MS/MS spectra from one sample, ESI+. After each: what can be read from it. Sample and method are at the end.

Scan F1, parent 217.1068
83.050 ; intensité 15 = C5H7O+ / 83.086 ; intensité 3 / 85.065 ; intensité 2 / 87.045 ; intensité 4 = C4H7O2+ / 89.024 ; intensité 3 / 89.060 ; intensité 8 = C4H9O2+ /
101.060 ; intensité 14 = C5H9O2+ / 111.044 ; intensité 54 = C6H7O2+ / 112.048 ; intensité 5 / 127.075 ; intensité 5 = C7H11O2+ (loss of C3H6O3) / 129.055 ; intensité 23 = C6H9O3+ (loss of C4H8O2) / 155.070 ; intensité 100 = C8H11O3+ (loss of C2H6O2) /
156.074 ; intensité 11 / 173.081 ; intensité 70 = C8H13O4+ (loss of C2H4O) / 174.084 ; intensité 8 / 199.096 ; intensité 9 = C10H15O4+ (loss of H2O) / 217.107 ; intensité 67 = C10H17O5+ (precursor)
Assignment: Ion formula C10H17O5+; adduct and structure open. Possibly formed in the source. Observed at 3 s.

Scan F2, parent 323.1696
83.050 ; intensité 2 / 89.060 ; intensité 3 / 101.061 ; intensité 4 / 111.044 ; intensité 24 = C6H7O2+ / 129.056 ; intensité 8 = C6H9O3+ / 155.070 ; intensité 49 = C8H11O3+ /
173.081 ; intensité 53 = C8H13O4+ / 174.086 ; intensité 4 / 199.099 ; intensité 11 / 209.865 ; intensité 2 / 217.107 ; intensité 100 = C10H17O5+ / 218.114 ; intensité 9 /
261.135 ; intensité 7 = C12H21O6+ (loss of C2H6O2) / 285.013 ; intensité 3
Assignment: Ion formula C14H27O8+; adduct and structure open. Likely class: Fatty Acyls. Observed at 4 s.

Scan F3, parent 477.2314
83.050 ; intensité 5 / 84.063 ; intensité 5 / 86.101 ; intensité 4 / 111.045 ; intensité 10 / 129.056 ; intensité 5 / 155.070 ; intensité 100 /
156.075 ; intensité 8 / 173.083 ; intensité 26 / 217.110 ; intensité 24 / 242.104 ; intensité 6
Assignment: Unassigned. Observed at 5 s.

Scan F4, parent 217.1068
83.050 ; intensité 17 = C5H7O+ / 83.086 ; intensité 3 / 85.065 ; intensité 3 / 87.044 ; intensité 3 / 89.024 ; intensité 2 / 89.060 ; intensité 8 = C4H9O2+ /
101.060 ; intensité 14 = C5H9O2+ / 111.044 ; intensité 52 = C6H7O2+ / 112.047 ; intensité 4 / 127.075 ; intensité 5 = C7H11O2+ (loss of C3H6O3) / 129.055 ; intensité 22 = C6H9O3+ (loss of C4H8O2) / 155.070 ; intensité 100 = C8H11O3+ (loss of C2H6O2) /
156.074 ; intensité 12 / 173.081 ; intensité 72 = C8H13O4+ (loss of C2H4O) / 174.084 ; intensité 7 / 199.096 ; intensité 11 = C10H15O4+ (loss of H2O) / 217.107 ; intensité 66 = C10H17O5+ (precursor)
Assignment: Ion formula C10H17O5+; adduct and structure open. Possibly formed in the source. Observed at 8 s.

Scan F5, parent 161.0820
79.030 ; intensité 13 = C4H3N2+ (loss of C4H6N2) / 80.051 ; intensité 3 / 81.046 ; intensité 3 / 92.050 ; intensité 9 = C6H6N+ (loss of C2H3N3) / 93.045 ; intensité 64 = C5H5N2+ (loss of C3H4N2) / 94.049 ; intensité 3 /
94.054 ; intensité 4 / 95.061 ; intensité 20 = C5H7N2+ (loss of C3H2N2) / 96.045 ; intensité 27 / 105.046 ; intensité 4 / 107.061 ; intensité 6 = C6H7N2+ (loss of C2H2N2) / 108.056 ; intensité 8 = C5H6N3+ (loss of C3H3N) /
110.061 ; intensité 4 / 111.055 ; intensité 11 / 114.093 ; intensité 3 / 119.061 ; intensité 21 = C7H7N2+ (loss of CH2N2) / 120.056 ; intensité 94 = C6H6N3+ (loss of C2H3N) / 121.064 ; intensité 33 /
134.071 ; intensité 20 = C7H8N3+ (loss of HCN) / 136.051 ; intensité 5 / 144.057 ; intensité 3 / 161.082 ; intensité 100 = C8H9N4+ (precursor)
Assignment: Ion formula C8H9N4+; adduct and structure open. Observed at 8 s.

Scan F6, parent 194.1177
89.060 ; intensité 16 / 107.050 ; intensité 4 = C7H7O+ (loss of C4H9NO) / 109.960 ; intensité 3 / 114.129 ; intensité 5 / 119.952 ; intensité 3 / 126.972 ; intensité 5 /
131.953 ; intensité 4 / 133.087 ; intensité 3 / 135.044 ; intensité 56 = C8H7O2+ (loss of C3H9N) / 136.048 ; intensité 6 / 140.953 ; intensité 3 / 141.972 ; intensité 3 /
142.980 ; intensité 5 / 144.984 ; intensité 4 / 149.961 ; intensité 10 / 167.974 ; intensité 4 / 170.975 ; intensité 8 / 171.040 ; intensité 4 /
172.977 ; intensité 7 / 183.915 ; intensité 3 / 188.924 ; intensité 8 / 194.118 ; intensité 100 = C11H16NO2+ (precursor)
Assignment: Ion formula C11H16NO2+; adduct and structure open. Observed at 11 s.

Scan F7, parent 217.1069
83.050 ; intensité 14 = C5H7O+ / 85.065 ; intensité 3 / 87.044 ; intensité 3 / 89.024 ; intensité 3 / 89.060 ; intensité 9 = C4H9O2+ / 101.060 ; intensité 13 = C5H9O2+ /
111.044 ; intensité 53 = C6H7O2+ / 112.047 ; intensité 4 / 127.075 ; intensité 6 = C7H11O2+ (loss of C3H6O3) / 129.055 ; intensité 23 = C6H9O3+ (loss of C4H8O2) / 155.070 ; intensité 100 = C8H11O3+ (loss of C2H6O2) / 156.074 ; intensité 9 /
173.081 ; intensité 74 = C8H13O4+ (loss of C2H4O) / 174.084 ; intensité 8 / 193.947 ; intensité 2 / 194.943 ; intensité 30 / 195.943 ; intensité 4 / 199.097 ; intensité 7 = C10H15O4+ (loss of H2O) /
212.954 ; intensité 3 / 217.107 ; intensité 77 = C10H17O5+ (precursor)
Assignment: Ion formula C10H17O5+; adduct and structure open. Observed at 15 s.

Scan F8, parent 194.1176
82.934 ; intensité 1 / 83.086 ; intensité 1 / 89.060 ; intensité 16 / 107.051 ; intensité 3 = C7H7O+ (loss of C4H9NO) / 109.959 ; intensité 3 / 114.128 ; intensité 4 /
126.974 ; intensité 2 / 133.087 ; intensité 3 / 135.044 ; intensité 52 = C8H7O2+ (loss of C3H9N) / 136.049 ; intensité 6 / 141.972 ; intensité 2 / 142.978 ; intensité 3 /
149.963 ; intensité 2 / 151.097 ; intensité 1 / 170.973 ; intensité 6 / 172.980 ; intensité 2 / 188.927 ; intensité 3 / 194.117 ; intensité 100 = C11H16NO2+ (precursor)
Assignment: Ion formula C11H16NO2+; adduct and structure open. Observed at 16 s.

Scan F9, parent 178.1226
88.022 ; intensité 1 / 91.055 ; intensité 15 = C7H7+ (loss of C4H9NO) / 92.058 ; intensité 1 / 118.086 ; intensité 1 / 119.049 ; intensité 47 = C8H7O+ (loss of C3H9N) / 120.053 ; intensité 5 /
121.065 ; intensité 1 / 128.986 ; intensité 1 / 132.102 ; intensité 1 / 132.958 ; intensité 1 / 155.974 ; intensité 6 / 172.952 ; intensité 1 /
174.985 ; intensité 3 / 178.122 ; intensité 100 = C11H16NO+ (precursor)
Assignment: Ion formula C11H16NO+; adduct and structure open. Observed at 18 s.

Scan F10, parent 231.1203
85.030 ; intensité 23 = C4H5O2+ / 87.045 ; intensité 33 = C4H7O2+ / 99.045 ; intensité 9 = C5H7O2+ / 111.045 ; intensité 24 = C6H7O2+ / 125.061 ; intensité 6 = C7H9O2+ / 129.055 ; intensité 8 = C6H9O3+ /
145.051 ; intensité 8 / 155.072 ; intensité 9 / 162.910 ; intensité 6 / 171.065 ; intensité 100 = C6H12NaO4+ (loss of C3H8O) / 173.083 ; intensité 19 / 174.130 ; intensité 6 /
187.099 ; intensité 5 / 216.097 ; intensité 5 / 231.123 ; intensité 30 = C9H20NaO5+ (precursor)
Assignment: Ion formula C9H20NaO5+; adduct and structure open. Observed at 18 s.
Candidates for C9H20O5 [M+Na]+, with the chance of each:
- 0.32 COCCOCCOCCOCCO
- 0.68 something else

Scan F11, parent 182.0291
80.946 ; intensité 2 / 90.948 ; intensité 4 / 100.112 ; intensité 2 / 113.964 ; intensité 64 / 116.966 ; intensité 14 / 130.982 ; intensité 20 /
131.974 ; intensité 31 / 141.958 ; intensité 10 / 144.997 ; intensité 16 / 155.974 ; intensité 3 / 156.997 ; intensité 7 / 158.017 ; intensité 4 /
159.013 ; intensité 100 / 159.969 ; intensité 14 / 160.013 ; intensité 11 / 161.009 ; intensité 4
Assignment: Unknown. Observed at 21 s.

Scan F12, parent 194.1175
82.934 ; intensité 3 / 89.060 ; intensité 13 / 107.049 ; intensité 4 = C7H7O+ (loss of C4H9NO) / 109.959 ; intensité 10 / 114.129 ; intensité 5 / 116.968 ; intensité 3 /
118.955 ; intensité 1 / 130.983 ; intensité 2 / 133.087 ; intensité 3 / 135.044 ; intensité 52 = C8H7O2+ (loss of C3H9N) / 136.047 ; intensité 4 / 141.970 ; intensité 5 /
142.978 ; intensité 6 / 144.997 ; intensité 5 / 149.073 ; intensité 2 / 158.991 ; intensité 1 / 170.973 ; intensité 13 / 171.961 ; intensité 2 /
172.992 ; intensité 8 / 177.068 ; intensité 4 / 188.926 ; intensité 1 / 194.117 ; intensité 100 = C11H16NO2+ (precursor)
Assignment: Ion formula C11H16NO2+; adduct and structure open. Observed at 22 s.

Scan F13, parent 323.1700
88.097 ; intensité 3 / 101.061 ; intensité 4 = C5H9O2+ / 111.046 ; intensité 20 = C6H7O2+ / 129.056 ; intensité 6 = C6H9O3+ / 140.070 ; intensité 6 / 155.070 ; intensité 49 = C8H11O3+ /
173.081 ; intensité 63 = C8H13O4+ / 174.086 ; intensité 6 / 175.211 ; intensité 3 / 199.099 ; intensité 4 / 217.107 ; intensité 100 = C10H17O5+ / 218.114 ; intensité 19 /
225.908 ; intensité 3 / 261.135 ; intensité 5 = C12H21O6+ (loss of C2H6O2)
Assignment: Ion formula C14H27O8+; adduct and structure open. Likely class: Fatty Acyls. Observed at 25 s.

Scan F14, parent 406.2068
111.045 ; intensité 9 = C6H7O2+ / 155.070 ; intensité 100 = C8H11O3+ / 156.075 ; intensité 7 / 164.180 ; intensité 5 / 173.083 ; intensité 29 = C8H13O4+ / 217.111 ; intensité 28 /
248.226 ; intensité 6 / 281.774 ; intensité 6 / 354.037 ; intensité 6 / 389.180 ; intensité 98 = C18H29O9+ (loss of NH3) / 390.186 ; intensité 15
Assignment: Ion formula C18H32NO9+; adduct and structure open. Likely class: Carboxylic acids and derivatives. Observed at 25 s.

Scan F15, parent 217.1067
83.050 ; intensité 15 = C5H7O+ / 83.086 ; intensité 2 / 85.065 ; intensité 3 / 87.044 ; intensité 3 / 89.024 ; intensité 3 / 89.060 ; intensité 9 = C4H9O2+ /
101.060 ; intensité 14 = C5H9O2+ / 111.044 ; intensité 55 = C6H7O2+ / 112.048 ; intensité 4 / 113.060 ; intensité 2 / 114.092 ; intensité 3 / 118.086 ; intensité 9 /
127.075 ; intensité 6 = C7H11O2+ (loss of C3H6O3) / 129.055 ; intensité 21 = C6H9O3+ (loss of C4H8O2) / 147.065 ; intensité 2 / 155.070 ; intensité 100 = C8H11O3+ (loss of C2H6O2) / 156.074 ; intensité 10 / 173.081 ; intensité 72 = C8H13O4+ (loss of C2H4O) /
174.084 ; intensité 7 / 199.096 ; intensité 9 = C10H15O4+ (loss of H2O) / 217.106 ; intensité 83 = C10H17O5+ (precursor)
Assignment: Ion formula C10H17O5+; adduct and structure open. Observed at 26 s.

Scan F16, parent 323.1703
84.961 ; intensité 3 / 111.044 ; intensité 27 = C6H7O2+ / 129.056 ; intensité 11 = C6H9O3+ / 140.069 ; intensité 5 / 155.070 ; intensité 45 = C8H11O3+ / 156.075 ; intensité 4 /
173.081 ; intensité 55 = C8H13O4+ / 174.085 ; intensité 3 / 216.120 ; intensité 3 / 217.107 ; intensité 100 = C10H17O5+ / 218.111 ; intensité 7 / 261.137 ; intensité 6
Assignment: Ion formula C14H27O8+; adduct and structure open. Observed at 31 s.

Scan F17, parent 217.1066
83.050 ; intensité 15 = C5H7O+ / 85.065 ; intensité 3 / 87.044 ; intensité 3 / 89.024 ; intensité 2 / 89.060 ; intensité 9 = C4H9O2+ / 101.060 ; intensité 12 = C5H9O2+ /
111.044 ; intensité 44 = C6H7O2+ / 112.047 ; intensité 4 / 113.060 ; intensité 2 / 127.076 ; intensité 6 = C7H11O2+ (loss of C3H6O3) / 129.055 ; intensité 21 = C6H9O3+ (loss of C4H8O2) / 155.070 ; intensité 95 = C8H11O3+ (loss of C2H6O2) /
156.074 ; intensité 10 / 173.081 ; intensité 65 = C8H13O4+ (loss of C2H4O) / 174.084 ; intensité 9 / 194.943 ; intensité 4 / 199.096 ; intensité 9 = C10H15O4+ (loss of H2O) / 217.106 ; intensité 100 = C10H17O5+ (precursor)
Assignment: Ion formula C10H17O5+; adduct and structure open. Observed at 31 s.

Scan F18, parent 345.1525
92.858 ; intensité 3 / 111.045 ; intensité 3 = C6H7O2+ / 155.070 ; intensité 24 = C8H11O3+ / 173.083 ; intensité 14 / 217.109 ; intensité 6 = C10H17O5+ / 322.868 ; intensité 5 /
345.152 ; intensité 100 = C14H26NaO8+ (precursor)
Assignment: Ion formula C14H26NaO8+; adduct and structure open. Another ion of the same compound would help confirm this. Observed at 36 s.

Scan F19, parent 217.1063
83.050 ; intensité 14 = C5H7O+ / 83.086 ; intensité 2 / 85.065 ; intensité 2 / 87.045 ; intensité 3 / 89.024 ; intensité 2 / 89.060 ; intensité 9 = C4H9O2+ /
101.060 ; intensité 11 = C5H9O2+ / 111.044 ; intensité 44 = C6H7O2+ / 112.048 ; intensité 4 / 113.060 ; intensité 2 / 127.075 ; intensité 5 = C7H11O2+ (loss of C3H6O3) / 129.055 ; intensité 16 = C6H9O3+ (loss of C4H8O2) /
130.058 ; intensité 2 / 155.070 ; intensité 82 = C8H11O3+ (loss of C2H6O2) / 156.073 ; intensité 8 / 173.081 ; intensité 62 = C8H13O4+ (loss of C2H4O) / 174.084 ; intensité 7 / 194.943 ; intensité 11 /
199.096 ; intensité 7 = C10H15O4+ (loss of H2O) / 217.106 ; intensité 100 = C10H17O5+ (precursor)
Assignment: Ion formula C10H17O5+; adduct and structure open. Observed at 37 s.

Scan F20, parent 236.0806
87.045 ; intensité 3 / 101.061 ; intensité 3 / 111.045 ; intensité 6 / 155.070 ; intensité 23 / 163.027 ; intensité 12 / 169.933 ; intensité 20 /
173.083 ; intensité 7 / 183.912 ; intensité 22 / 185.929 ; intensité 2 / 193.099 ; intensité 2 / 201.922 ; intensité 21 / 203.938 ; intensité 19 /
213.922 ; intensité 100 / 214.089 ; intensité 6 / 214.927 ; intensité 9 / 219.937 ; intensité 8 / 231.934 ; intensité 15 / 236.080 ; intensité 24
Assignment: No confident match or formula. Observed at 41 s.

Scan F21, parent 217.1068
83.050 ; intensité 15 = C5H7O+ / 83.086 ; intensité 2 / 85.065 ; intensité 4 = C5H9O+ / 87.044 ; intensité 3 / 89.024 ; intensité 3 / 89.060 ; intensité 10 = C4H9O2+ /
101.060 ; intensité 14 = C5H9O2+ / 111.044 ; intensité 51 = C6H7O2+ / 112.047 ; intensité 3 / 127.075 ; intensité 6 = C7H11O2+ (loss of C3H6O3) / 129.055 ; intensité 23 = C6H9O3+ (loss of C4H8O2) / 155.070 ; intensité 100 = C8H11O3+ (loss of C2H6O2) /
156.074 ; intensité 12 / 173.081 ; intensité 73 = C8H13O4+ (loss of C2H4O) / 174.084 ; intensité 7 / 193.947 ; intensité 2 / 194.943 ; intensité 30 / 195.943 ; intensité 3 /
199.096 ; intensité 9 = C10H15O4+ (loss of H2O) / 212.954 ; intensité 3 / 217.106 ; intensité 87 = C10H17O5+ (precursor)
Assignment: Ion formula C10H17O5+; adduct and structure open. Observed at 43 s.

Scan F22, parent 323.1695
83.021 ; intensité 3 / 89.061 ; intensité 3 / 107.901 ; intensité 3 / 111.044 ; intensité 26 = C6H7O2+ / 129.056 ; intensité 4 = C6H9O3+ / 140.069 ; intensité 5 /
155.070 ; intensité 41 = C8H11O3+ / 173.081 ; intensité 54 = C8H13O4+ / 174.086 ; intensité 3 / 217.107 ; intensité 100 = C10H17O5+ / 218.113 ; intensité 12 / 232.093 ; intensité 3 /
261.136 ; intensité 6 = C12H21O6+ (loss of C2H6O2)
Assignment: Ion formula C14H27O8+; adduct and structure open. Observed at 44 s.

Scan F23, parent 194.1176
83.087 ; intensité 1 / 89.060 ; intensité 12 / 107.049 ; intensité 4 = C7H7O+ (loss of C4H9NO) / 109.959 ; intensité 4 / 114.128 ; intensité 5 / 133.087 ; intensité 3 /
135.044 ; intensité 55 = C8H7O2+ (loss of C3H9N) / 136.049 ; intensité 6 / 141.972 ; intensité 3 / 142.978 ; intensité 5 / 149.963 ; intensité 2 / 170.973 ; intensité 7 /
194.117 ; intensité 100 = C11H16NO2+ (precursor)
Assignment: Ion formula C11H16NO2+; adduct and structure open. Observed at 46 s.

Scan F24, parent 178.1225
88.023 ; intensité 3 / 91.055 ; intensité 15 = C7H7+ (loss of C4H9NO) / 92.059 ; intensité 1 / 119.049 ; intensité 51 = C8H7O+ (loss of C3H9N) / 120.053 ; intensité 4 / 121.066 ; intensité 1 /
132.103 ; intensité 4 / 132.960 ; intensité 1 / 141.960 ; intensité 1 / 155.975 ; intensité 11 / 172.953 ; intensité 5 / 174.985 ; intensité 15 /
178.122 ; intensité 100 = C11H16NO+ (precursor)
Assignment: Ion formula C11H16NO+; adduct and structure open. Observed at 47 s.

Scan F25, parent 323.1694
83.050 ; intensité 3 / 89.061 ; intensité 4 = C4H9O2+ / 101.061 ; intensité 4 / 111.044 ; intensité 27 = C6H7O2+ / 129.056 ; intensité 6 = C6H9O3+ / 140.069 ; intensité 4 /
155.070 ; intensité 42 = C8H11O3+ / 173.081 ; intensité 59 = C8H13O4+ / 174.087 ; intensité 4 / 191.992 ; intensité 3 / 217.107 ; intensité 100 = C10H17O5+ / 218.113 ; intensité 12 /
261.136 ; intensité 4 = C12H21O6+ (loss of C2H6O2) / 275.750 ; intensité 4 / 318.882 ; intensité 3
Assignment: Ion formula C14H27O8+; adduct and structure open. Likely class: Fatty Acyls. Observed at 49 s.

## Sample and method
Organism or sample type: Homo sapiens
Instrument: Q Exactive
Study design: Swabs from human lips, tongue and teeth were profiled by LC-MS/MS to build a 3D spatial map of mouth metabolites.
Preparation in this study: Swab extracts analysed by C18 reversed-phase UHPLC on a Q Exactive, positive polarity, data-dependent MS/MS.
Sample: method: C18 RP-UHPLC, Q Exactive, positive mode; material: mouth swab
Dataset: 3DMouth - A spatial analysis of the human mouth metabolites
